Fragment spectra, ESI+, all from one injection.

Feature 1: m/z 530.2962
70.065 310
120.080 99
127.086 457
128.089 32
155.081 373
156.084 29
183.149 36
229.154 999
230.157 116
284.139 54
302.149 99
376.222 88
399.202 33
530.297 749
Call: Likely formula C27H39N5O6 ([M+H]+, ion C27H40N5O6+). Class: Polypeptides. RT = 301 s.
Structure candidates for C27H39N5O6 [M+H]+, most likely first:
- CCC(C)C(NC(=O)C1CCCN1C(=O)C(Cc1ccccc1)NC(=O)C1CCCN1C(=O)CN)C(=O)O 0.49
- CC(C)CC(NC(=O)C1CCCN1C(=O)C(Cc1ccccc1)NC(=O)C1CCCN1C(=O)CN)C(=O)O 0.21
- other 0.30

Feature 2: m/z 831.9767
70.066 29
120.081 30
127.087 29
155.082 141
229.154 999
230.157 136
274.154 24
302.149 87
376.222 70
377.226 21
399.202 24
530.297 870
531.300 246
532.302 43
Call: Not annotated. RT = 302 s

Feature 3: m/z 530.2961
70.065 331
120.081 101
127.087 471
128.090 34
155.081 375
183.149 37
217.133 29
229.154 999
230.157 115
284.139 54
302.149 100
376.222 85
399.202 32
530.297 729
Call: Likely formula C27H39N5O6 ([M+H]+, ion C27H40N5O6+). Class: Polypeptides. RT = 302 s.
Structure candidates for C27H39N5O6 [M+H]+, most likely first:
- CCC(C)C(NC(=O)C1CCCN1C(=O)C(Cc1ccccc1)NC(=O)C1CCCN1C(=O)CN)C(=O)O 0.49
- CC(C)CC(NC(=O)C1CCCN1C(=O)C(Cc1ccccc1)NC(=O)C1CCCN1C(=O)CN)C(=O)O 0.21
- other 0.30

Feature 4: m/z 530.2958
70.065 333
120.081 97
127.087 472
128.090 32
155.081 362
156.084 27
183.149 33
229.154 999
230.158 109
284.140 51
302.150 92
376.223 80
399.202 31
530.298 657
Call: Likely formula C27H39N5O6 ([M+H]+, ion C27H40N5O6+). Class: Polypeptides. RT = 304 s.
Structure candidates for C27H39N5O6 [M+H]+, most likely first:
- CCC(C)C(NC(=O)C1CCCN1C(=O)C(Cc1ccccc1)NC(=O)C1CCCN1C(=O)CN)C(=O)O 0.49
- CC(C)CC(NC(=O)C1CCCN1C(=O)C(Cc1ccccc1)NC(=O)C1CCCN1C(=O)CN)C(=O)O 0.21
- other 0.30

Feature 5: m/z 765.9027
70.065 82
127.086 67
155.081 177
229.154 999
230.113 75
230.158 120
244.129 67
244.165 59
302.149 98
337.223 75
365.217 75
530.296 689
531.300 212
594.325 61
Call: No confident match or formula. RT = 301 s

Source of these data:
Organism or sample type: Burkholderia
Mass spectrometer: impact
Sample metadata: time: 48 h; extract: solid-phase extraction; strain: Burkholderia cenocepacia K56-2; medium: LB
Data set: Burkholderia trimethoprim LB
